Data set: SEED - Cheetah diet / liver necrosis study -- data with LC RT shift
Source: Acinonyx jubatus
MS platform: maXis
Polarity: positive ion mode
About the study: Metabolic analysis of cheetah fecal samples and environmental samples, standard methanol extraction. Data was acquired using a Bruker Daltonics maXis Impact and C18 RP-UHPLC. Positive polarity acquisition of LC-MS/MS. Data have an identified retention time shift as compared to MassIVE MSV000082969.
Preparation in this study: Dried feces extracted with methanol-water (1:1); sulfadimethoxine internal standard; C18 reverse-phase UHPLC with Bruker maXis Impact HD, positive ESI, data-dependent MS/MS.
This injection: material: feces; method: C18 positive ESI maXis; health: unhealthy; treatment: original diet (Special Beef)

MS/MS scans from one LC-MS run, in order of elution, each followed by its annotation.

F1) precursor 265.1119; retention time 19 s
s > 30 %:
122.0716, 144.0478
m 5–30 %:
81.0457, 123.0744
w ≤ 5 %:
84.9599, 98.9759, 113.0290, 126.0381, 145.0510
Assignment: The ion is C12H17N4OS+. Class: Diazines.
Peaks: 144.0478 C6H10NOS+ (C6H7N3 lost) | 122.0716 C6H8N3+ (C6H9NOS lost) | 81.0457 C4H5N2+ (C8H12N2OS lost)

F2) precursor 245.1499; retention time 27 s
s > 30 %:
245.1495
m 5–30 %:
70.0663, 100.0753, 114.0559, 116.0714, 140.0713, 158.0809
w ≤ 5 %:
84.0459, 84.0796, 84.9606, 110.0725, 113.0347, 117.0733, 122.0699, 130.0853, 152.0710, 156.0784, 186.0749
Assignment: Likely formula C11H21N2O4 ([M]+, ion C11H21N2O4+). Class: Carboxylic acids and derivatives.
Structure candidates for C11H21N2O4 [M]+, most likely first: C[N+](C)(C)C(CO)C(=O)N1CCCC1C(=O)O (in silico) (18%) | not listed (82%)
Peaks: 245.1495 C11H21N2O4+ precursor | 158.0809 C7H12NO3+ (C4H9NO lost) | 152.0710 C8H10NO2+ (C3H11NO2 lost) | 140.0713 C7H10NO2+ (C4H11NO2 lost) | 116.0714 C5H10NO2+ (C6H11NO2 lost) | 114.0559 C5H8NO2+ (C6H13NO2 lost) | 113.0347 C4H5N2O2+ (C7H16O2 lost) | 100.0753 C5H10NO+ (C6H11NO3 lost) | 70.0663 C4H8N+ (C7H13NO4 lost)

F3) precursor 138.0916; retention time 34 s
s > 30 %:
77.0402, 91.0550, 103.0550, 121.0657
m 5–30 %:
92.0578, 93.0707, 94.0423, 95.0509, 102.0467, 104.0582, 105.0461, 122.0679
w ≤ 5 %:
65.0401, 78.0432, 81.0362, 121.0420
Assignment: C8H11NO, seen as [M+H]+. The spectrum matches Tyramine, NCCc1ccc(O)cc1 (MSI level 2). (Benzenoids / Benzene and substituted derivatives).
Peaks: 121.0657 C8H9O+ (NH3 lost) | 103.0550 C8H7+ (H2O + NH3 lost) | 93.0707 C7H9+ (CH3NO lost) | 91.0550 C7H7+ benzyl/tropylium

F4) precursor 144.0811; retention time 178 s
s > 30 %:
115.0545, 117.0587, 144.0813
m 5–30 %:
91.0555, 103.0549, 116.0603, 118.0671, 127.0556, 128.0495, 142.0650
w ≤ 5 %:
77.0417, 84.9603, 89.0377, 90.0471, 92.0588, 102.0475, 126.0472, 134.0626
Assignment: The ion is C10H10N+. Class: Indoles and derivatives.
Peaks: 144.0813 C10H10N+ precursor | 128.0495 C9H6N+ (CH4 lost) | 127.0556 C10H7+ (NH3 lost) | 115.0545 C9H7+ (CH3N lost) | 103.0549 C8H7+ (C2H3N lost) | 91.0555 C7H7+ (C3H3N lost)

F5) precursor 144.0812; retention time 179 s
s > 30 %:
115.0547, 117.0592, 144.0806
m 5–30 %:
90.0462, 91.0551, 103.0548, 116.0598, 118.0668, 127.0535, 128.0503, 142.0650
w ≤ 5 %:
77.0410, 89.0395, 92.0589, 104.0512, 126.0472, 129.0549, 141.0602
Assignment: The ion is C10H10N+. Class: Indoles and derivatives.
Peaks: 144.0806 C10H10N+ precursor | 128.0503 C9H6N+ (CH4 lost) | 115.0547 C9H7+ (CH3N lost) | 103.0548 C8H7+ (C2H3N lost) | 91.0551 C7H7+ (C3H3N lost) | 89.0395 C7H5+ (C3H5N lost)

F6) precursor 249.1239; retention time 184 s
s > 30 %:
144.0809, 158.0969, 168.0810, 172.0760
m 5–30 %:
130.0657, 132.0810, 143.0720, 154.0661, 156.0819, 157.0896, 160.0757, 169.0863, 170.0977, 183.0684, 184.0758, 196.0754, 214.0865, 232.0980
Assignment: Likely formula C13H16N2O3 ([M+H]+, ion C13H17N2O3+).
Structure candidates for C13H16N2O3 [M+H]+, most likely first: 2-amino-3-[2-(2-hydroxyethyl)-1H-indol-3-yl]propanoic acid, NC(Cc1c(CCO)[nH]c2ccccc12)C(=O)O (26%) | NC(CC12COCC1Nc1ccccc12)C(=O)O (6%) | NC(CC12CCOC1Nc1ccccc12)C(=O)O (4%) | NC(CC12OCCC1Nc1ccccc12)C(=O)O (4%) | not listed (60%)
Peaks: 232.0980 C13H14NO3+ (NH3 lost) | 214.0865 C13H12NO2+ (H2O + NH3 lost) | 196.0754 C13H10NO+ (2 H2O + NH3 lost) | 184.0758 C12H10NO+ (CH7NO2 lost) | 183.0684 C12H9NO+• | 172.0760 C11H10NO+ (C2H7NO2 lost) | 170.0977 C12H12N+ (CH5NO3 lost) | 168.0810 C12H10N+ (CH7NO3 lost) | 160.0757 C10H10NO+ (C3H7NO2 lost) | 158.0969 C11H12N+ (C2H5NO3 lost) | 156.0819 C11H10N+ (C2H7NO3 lost) | 154.0661 C11H8N+ (C2H9NO3 lost) | 144.0809 C10H10N+ (C3H7NO3 lost) | 132.0810 C9H10N+ (C4H7NO3 lost) | 130.0657 C9H8N+ (C4H9NO3 lost)

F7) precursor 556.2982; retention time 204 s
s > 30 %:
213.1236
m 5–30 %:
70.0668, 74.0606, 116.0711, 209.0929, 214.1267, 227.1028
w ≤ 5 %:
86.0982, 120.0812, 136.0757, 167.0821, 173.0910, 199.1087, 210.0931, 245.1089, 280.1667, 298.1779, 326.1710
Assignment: Likely formula C25H41N5O9 ([M+H]+, ion C25H42N5O9+).
Structure candidates for C25H41N5O9 [M+H]+, most likely first: CC(=O)NC(C(=O)NC(C(=O)NC(C(=O)N1CCCC1C(=O)N1CCCC1C(=O)O)C(C)C)C(C)O)C(C)O (in silico) (21%) | not listed (79%)
Peaks: 326.1710 C15H24N3O5+ | 298.1779 C14H24N3O4+ | 227.1028 C10H15N2O4+ | 213.1236 C10H17N2O3+ | 209.0929 C10H13N2O3+ | 120.0812 C8H10N+ | 116.0711 C5H10NO2+ | 74.0606 C3H8NO+

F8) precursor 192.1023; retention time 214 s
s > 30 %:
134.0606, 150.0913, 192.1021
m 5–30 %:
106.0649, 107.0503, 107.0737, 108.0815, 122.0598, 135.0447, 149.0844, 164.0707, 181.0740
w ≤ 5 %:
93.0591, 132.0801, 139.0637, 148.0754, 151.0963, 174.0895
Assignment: The ion is C11H14NO2+. Class: Pyridines and derivatives.
Peaks: 192.1021 C11H14NO2+ precursor | 164.0707 C9H10NO2+ (C2H4 lost) | 150.0913 C9H12NO+ (C2H2O lost) | 149.0844 C9H11NO+• | 148.0754 C9H10NO+ (C2H4O lost) | 135.0447 C8H7O2+ (C3H7N lost) | 134.0606 C8H8NO+ (C3H6O lost) | 122.0598 C7H8NO+ (C4H6O lost) | 108.0815 C7H10N+ (C4H4O2 lost) | 107.0737 C7H9N+• | 107.0503 C7H7O+ (C4H7NO lost) | 106.0649 C7H8N+ (C4H6O2 lost)

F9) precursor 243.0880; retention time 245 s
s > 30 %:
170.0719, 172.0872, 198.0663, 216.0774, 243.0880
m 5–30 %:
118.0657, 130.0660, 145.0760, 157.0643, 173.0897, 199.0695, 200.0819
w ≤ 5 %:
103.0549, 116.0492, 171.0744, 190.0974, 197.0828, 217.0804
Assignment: Putatively lumichrome (C12H10N4O2, [M+H]+): O=c1[nH]c(=O)c2nc3cc(C)c(C)cc3nc2[nH]1. Class: Pteridines and derivatives.
Peaks: 243.0880 C12H11N4O2+ precursor | 216.0774 C11H10N3O2+ (HCN lost) | 200.0819 C11H10N3O+ (HNCO lost) | 198.0663 C11H8N3O+ (CH3NO lost) | 197.0828 C11H9N4+ (CH2O2 lost) | 172.0872 C10H10N3+ (C2HNO2 lost) | 170.0719 C10H8N3+ (C2H3NO2 lost) | 145.0760 C9H9N2+ (C3H2N2O2 lost) | 130.0660 C9H8N+ (C3H3N3O2 lost) | 118.0657 C8H8N+ (C4H3N3O2 lost) | 103.0549 C8H7+ (C4H4N4O2 lost)

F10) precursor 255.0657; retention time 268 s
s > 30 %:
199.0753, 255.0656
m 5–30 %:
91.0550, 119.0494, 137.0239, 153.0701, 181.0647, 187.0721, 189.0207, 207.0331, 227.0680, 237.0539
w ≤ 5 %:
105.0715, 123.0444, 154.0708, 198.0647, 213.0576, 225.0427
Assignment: Likely formula C15H10O4 ([M+H]+, ion C15H11O4+). Class: Isoflavonoids.
Structure candidates for C15H10O4 [M+H]+, most likely first: Daidzein, O=c1c(-c2ccc(O)cc2)coc2cc(O)ccc12 (44%) | Hispidol, O=C1C(=Cc2ccc(O)cc2)Oc2cc(O)ccc21 (30%) | not listed (26%)
Peaks: 255.0656 C15H11O4+ precursor | 199.0753 C13H11O2+ (C2O2 lost) | 181.0647 C13H9O+ (C2H2O3 lost) | 153.0701 C12H9+ (C3H2O4 lost) | 137.0239 C7H5O3+ (C8H6O lost) | 123.0444 C7H7O2+ (C8H4O2 lost) | 119.0494 C8H7O+ (C7H4O3 lost) | 91.0550 C7H7+ (C8H4O4 lost)

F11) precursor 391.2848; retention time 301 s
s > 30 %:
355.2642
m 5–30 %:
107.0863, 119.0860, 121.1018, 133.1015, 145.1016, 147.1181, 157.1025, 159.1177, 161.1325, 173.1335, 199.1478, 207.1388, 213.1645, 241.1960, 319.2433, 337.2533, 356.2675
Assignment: [M+H-H2O]+ of cholic acid (C24H40O5); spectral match. CC(CCC(=O)O)C1CCC2C3C(O)CC4CC(O)CCC4(C)C3CC(O)C12C The spectrum does not separate it from Muricholic acid (CC(CCC(=O)O)C1CCC2C3C(O)C(O)C4CC(O)CCC4(C)C3CCC12C). Belongs to Lipids and lipid-like molecules / Steroids and steroid derivatives.
Peaks: 355.2642 C24H35O2+ (2 H2O lost) | 337.2533 C24H33O+ (3 H2O lost) | 319.2433 C24H31+ (H8O4 lost) | 241.1960 C18H25+ (C6H14O4 lost) | 213.1645 C16H21+ (C8H18O4 lost) | 207.1388 C13H19O2+ (C11H20O2 lost) | 173.1335 C13H17+ | 161.1325 C12H17+ | 159.1177 C12H15+ | 157.1025 C12H13+ | 147.1181 C11H15+ | 145.1016 C11H13+ | 133.1015 C10H13+ | 121.1018 C9H13+ | 119.0860 C9H11+ | 107.0863 C8H11+

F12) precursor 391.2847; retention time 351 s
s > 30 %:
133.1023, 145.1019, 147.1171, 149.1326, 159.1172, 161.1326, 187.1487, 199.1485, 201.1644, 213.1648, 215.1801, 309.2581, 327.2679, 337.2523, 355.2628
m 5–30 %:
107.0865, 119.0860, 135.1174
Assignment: Level 2: 12-Ketolithocholic acid | C24H38O4 | [M+H]+ | C12CC(=O)C3(C)C(C(C)CCC(=O)O)CCC3C1CCC1CC(O)CCC12C. Belongs to Lipids and lipid-like molecules > Steroids and steroid derivatives.
Peaks: 355.2628 C24H35O2+ (2 H2O lost) | 337.2523 C24H33O+ (3 H2O lost) | 327.2679 C23H35O+ (CH2O2 + H2O lost) | 309.2581 C23H33+ (CH6O4 lost) | 215.1801 C16H23+ (C8H16O4 lost) | 213.1648 C16H21+ (C8H18O4 lost) | 201.1644 C15H21+ (C9H18O4 lost) | 199.1485 C15H19+ (C9H20O4 lost) | 187.1487 C14H19+ | 161.1326 C12H17+ | 159.1172 C12H15+ | 149.1326 C11H17+ | 147.1171 C11H15+ | 145.1019 C11H13+ | 135.1174 C10H15+ | 133.1023 C10H13+ | 119.0860 C9H11+ | 107.0865 C8H11+

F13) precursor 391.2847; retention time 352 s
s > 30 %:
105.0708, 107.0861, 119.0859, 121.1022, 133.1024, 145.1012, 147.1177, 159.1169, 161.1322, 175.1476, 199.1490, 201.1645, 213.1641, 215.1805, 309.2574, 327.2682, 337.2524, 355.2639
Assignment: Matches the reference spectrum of 12-Ketolithocholic acid. Formula C24H38O4, ion [M+H]+, structure CC(CCC(=O)O)C1CCC2C3CCC4CC(O)CCC4(C)C3CC(=O)C12C. Regioisomers cannot be ruled out by MS2. (Lipids and lipid-like molecules / Steroids and steroid derivatives).
Peaks: 355.2639 C24H35O2+ (2 H2O lost) | 337.2524 C24H33O+ (3 H2O lost) | 327.2682 C23H35O+ (CH2O2 + H2O lost) | 309.2574 C23H33+ (CH6O4 lost) | 215.1805 C16H23+ (C8H16O4 lost) | 213.1641 C16H21+ (C8H18O4 lost) | 201.1645 C15H21+ (C9H18O4 lost) | 199.1490 C15H19+ (C9H20O4 lost) | 161.1322 C12H17+ | 159.1169 C12H15+ | 147.1177 C11H15+ | 145.1012 C11H13+ | 133.1024 C10H13+ | 121.1022 C9H13+ | 119.0859 C9H11+ | 107.0861 C8H11+ | 105.0708 C8H9+

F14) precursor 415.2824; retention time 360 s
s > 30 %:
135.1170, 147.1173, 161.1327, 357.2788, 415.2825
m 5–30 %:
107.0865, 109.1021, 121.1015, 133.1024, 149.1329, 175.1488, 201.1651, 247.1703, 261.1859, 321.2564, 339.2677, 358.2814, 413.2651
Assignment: Level 2: ChenoDeoxyCholic acid | C24H40O4 | [M+Na]+ | CC(CCC(=O)O)C1CCC2C3C(O)CC4CC(O)CCC4(C)C3CCC12C Alternative with the same formula: CC(CCC(=O)O)C1CCC2C3CCC4C(O)C(O)CCC4(C)C3CCC12C. Belongs to Lipids and lipid-like molecules > Steroids and steroid derivatives.
Peaks: 415.2825 C24H40NaO4+ precursor | 261.1859 C17H25O2+ (C7H15NaO2 lost) | 247.1703 C16H23O2+ (C8H17NaO2 lost) | 201.1651 C15H21+ | 175.1488 C13H19+ | 161.1327 C12H17+ | 149.1329 C11H17+ | 147.1173 C11H15+ | 135.1170 C10H15+ | 133.1024 C10H13+ | 121.1015 C9H13+ | 109.1021 C8H13+ | 107.0865 C8H11+

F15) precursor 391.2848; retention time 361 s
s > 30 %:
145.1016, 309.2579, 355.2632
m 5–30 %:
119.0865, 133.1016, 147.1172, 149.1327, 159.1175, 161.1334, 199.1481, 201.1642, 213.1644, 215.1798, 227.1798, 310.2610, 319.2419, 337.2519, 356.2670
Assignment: 12-Ketolithocholic acid, C24H38O4, [M+H]+, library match (level 2). SMILES C1CC2CC(O)CCC2(C)C2CC(=O)C3(C)C(C(C)CCC(=O)O)CCC3C12 Stereochemistry is not determined. Belongs to Lipids and lipid-like molecules / Steroids and steroid derivatives.
Peaks: 355.2632 C24H35O2+ (2 H2O lost) | 319.2419 C24H31+ (H8O4 lost) | 309.2579 C23H33+ (CH6O4 lost) | 227.1798 C17H23+ (C7H16O4 lost) | 215.1798 C16H23+ (C8H16O4 lost) | 213.1644 C16H21+ (C8H18O4 lost) | 201.1642 C15H21+ (C9H18O4 lost) | 199.1481 C15H19+ (C9H20O4 lost) | 161.1334 C12H17+ | 159.1175 C12H15+ | 149.1327 C11H17+ | 147.1172 C11H15+ | 145.1016 C11H13+ | 133.1016 C10H13+ | 119.0865 C9H11+

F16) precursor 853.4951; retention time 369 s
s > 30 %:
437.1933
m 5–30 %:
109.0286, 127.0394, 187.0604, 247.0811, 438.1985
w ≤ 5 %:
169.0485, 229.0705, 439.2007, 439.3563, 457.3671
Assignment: The ion is C45H73O15+. Class: Prenol lipids.
Peaks: 437.1933 C33H25O+ | 247.0811 C10H15O7+ | 187.0604 C8H11O5+ | 127.0394 C6H7O3+ | 109.0286 C6H5O2+

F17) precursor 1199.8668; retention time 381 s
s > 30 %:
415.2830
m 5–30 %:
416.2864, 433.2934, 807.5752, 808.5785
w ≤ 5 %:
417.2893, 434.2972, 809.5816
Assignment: Unassigned.

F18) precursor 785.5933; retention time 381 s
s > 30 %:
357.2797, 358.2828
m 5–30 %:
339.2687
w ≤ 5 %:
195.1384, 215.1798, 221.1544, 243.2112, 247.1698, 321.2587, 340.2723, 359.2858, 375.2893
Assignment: The ion is C48H81O8+. Class: Steroids and steroid derivatives.
Peaks: 357.2797 C24H37O2+ | 339.2687 C24H35O+

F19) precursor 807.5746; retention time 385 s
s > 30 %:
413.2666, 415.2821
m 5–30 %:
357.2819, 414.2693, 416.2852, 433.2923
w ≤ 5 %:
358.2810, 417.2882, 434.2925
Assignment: The ion is C48H80NaO8+. Class: Steroids and steroid derivatives.
Peaks: 415.2821 C24H40NaO4+ | 413.2666 C24H38NaO4+

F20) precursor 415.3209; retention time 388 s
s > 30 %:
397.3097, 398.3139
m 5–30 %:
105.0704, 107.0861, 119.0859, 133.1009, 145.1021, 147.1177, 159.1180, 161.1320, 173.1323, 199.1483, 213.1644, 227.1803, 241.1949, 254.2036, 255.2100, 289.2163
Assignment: [M+H-2H2O]+, C27H46O5, CC(CCCC(C)C1CCC2C3C(O)CC4CC(O)CCC4(C)C3CC(O)C12C)C(=O)O, trihydroxycholestanoic acid [level 2]. Class: Lipids and lipid-like molecules / Steroids and steroid derivatives.
Peaks: 397.3097 C27H41O2+ (H2O lost) | 289.2163 C19H29O2+ (C8H14O lost) | 254.2036 C19H26+• | 241.1949 C18H25+ (C9H18O3 lost) | 227.1803 C17H23+ (C10H20O3 lost) | 213.1644 C16H21+ | 199.1483 C15H19+ | 173.1323 C13H17+ | 161.1320 C12H17+ | 159.1180 C12H15+ | 147.1177 C11H15+ | 145.1021 C11H13+ | 133.1009 C10H13+ | 119.0859 C9H11+ | 107.0861 C8H11+ | 105.0704 C8H9+

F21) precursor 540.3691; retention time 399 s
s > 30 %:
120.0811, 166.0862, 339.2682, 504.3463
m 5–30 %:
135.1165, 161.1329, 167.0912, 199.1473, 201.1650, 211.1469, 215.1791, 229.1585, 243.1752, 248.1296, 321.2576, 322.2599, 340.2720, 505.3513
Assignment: Neutral formula C33H49NO5 ([M+H]+); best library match Phe-DCA, SMILES OC(=O)C(Cc1ccccc1)NC(=O)CCC(C)C1CCC2C3CCC4CC(O)CCC4(C)C3CC(O)C12C. The isomer Phenylalanine conjugated chenodeoxycholic acid (CC(CCC(=O)NC(Cc1ccccc1)C(=O)O)C1CCC2C3C(O)CC4CC(O)CCC4(C)C3CCC12C) fits about as well.
Peaks: 339.2682 C24H35O+ | 321.2576 C24H33+ | 248.1296 C14H18NO3+ | 243.1752 C17H23O+ | 229.1585 C16H21O+ | 215.1791 C16H23+ | 201.1650 C15H21+ | 166.0862 C9H12NO2+ | 161.1329 C12H17+ | 135.1165 C10H15+ | 120.0811 C8H10N+

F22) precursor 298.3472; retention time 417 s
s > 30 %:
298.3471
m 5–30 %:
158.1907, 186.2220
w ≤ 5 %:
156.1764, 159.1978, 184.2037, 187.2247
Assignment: The ion is C20H44N+. Class: Organonitrogen compounds.
Peaks: 298.3471 C20H44N+ precursor | 186.2220 C12H28N+ (C8H16 lost) | 158.1907 C10H24N+ (C10H20 lost)

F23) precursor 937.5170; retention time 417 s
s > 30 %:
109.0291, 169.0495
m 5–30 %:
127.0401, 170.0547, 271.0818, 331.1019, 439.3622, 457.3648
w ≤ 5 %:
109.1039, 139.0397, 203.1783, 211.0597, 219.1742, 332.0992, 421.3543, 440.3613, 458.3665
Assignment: The ion is C49H77O17+. Class: Prenol lipids.
Peaks: 421.3543 C23H49O6+ | 331.1019 C14H19O9+ | 271.0818 C12H15O7+ | 169.0495 C8H9O4+ | 139.0397 C7H7O3+ | 127.0401 C6H7O3+ | 109.0291 C6H5O2+

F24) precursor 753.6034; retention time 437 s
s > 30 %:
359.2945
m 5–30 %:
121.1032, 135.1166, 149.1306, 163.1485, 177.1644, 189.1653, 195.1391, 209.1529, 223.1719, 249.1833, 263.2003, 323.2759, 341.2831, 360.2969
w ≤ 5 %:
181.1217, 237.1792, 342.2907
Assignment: The ion is C48H81O6+. Class: Steroids and steroid derivatives.
Peaks: 359.2945 C24H39O2+ | 263.2003 C17H27O2+ | 195.1391 C12H19O2+ | 189.1653 C14H21+ | 177.1644 C13H21+ | 163.1485 C12H19+ | 135.1166 C10H15+

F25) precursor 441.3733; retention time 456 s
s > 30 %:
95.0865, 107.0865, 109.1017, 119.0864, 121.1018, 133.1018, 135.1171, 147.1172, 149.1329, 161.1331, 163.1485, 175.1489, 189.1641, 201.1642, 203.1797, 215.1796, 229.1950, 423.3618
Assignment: [M+H]+ of Soyaspongenol C (C30H48O2); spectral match. CC1(C)C=CC2(C)CCC3(C)C(=CCC4C5(C)CCC(O)C(C)(CO)C5CCC43C)C2C1. Class: Lipids and lipid-like molecules / Prenol lipids.
Peaks: 423.3618 C30H47O+ (H2O lost) | 229.1950 C17H25+ | 215.1796 C16H23+ | 203.1797 C15H23+ | 201.1642 C15H21+ | 189.1641 C14H21+ | 175.1489 C13H19+ | 163.1485 C12H19+ | 161.1331 C12H17+ | 149.1329 C11H17+ | 147.1172 C11H15+ | 135.1171 C10H15+ | 133.1018 C10H13+ | 121.1018 C9H13+ | 119.0864 C9H11+ | 109.1017 C8H13+ | 107.0865 C8H11+ | 95.0865 C7H11+

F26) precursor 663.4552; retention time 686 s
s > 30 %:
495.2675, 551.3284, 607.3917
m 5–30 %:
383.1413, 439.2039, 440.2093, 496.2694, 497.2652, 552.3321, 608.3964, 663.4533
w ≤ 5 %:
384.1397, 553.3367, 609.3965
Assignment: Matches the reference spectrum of Tris(2,4-di-tert-butylphenyl)phosphate. Formula C42H63O4P, ion [M+H]+, structure CC(C)(C)c1ccc(OP(=O)(Oc2ccc(C(C)(C)C)cc2C(C)(C)C)Oc2ccc(C(C)(C)C)cc2C(C)(C)C)c(C(C)(C)C)c1. Class: Organic acids and derivatives > Organic phosphoric acids and derivatives.
Peaks: 663.4533 C42H64O4P+ precursor | 607.3917 C38H56O4P+ (C4H8 lost) | 551.3284 C34H48O4P+ (C8H16 lost) | 495.2675 C30H40O4P+ (C12H24 lost) | 439.2039 C26H32O4P+ | 383.1413 C22H24O4P+
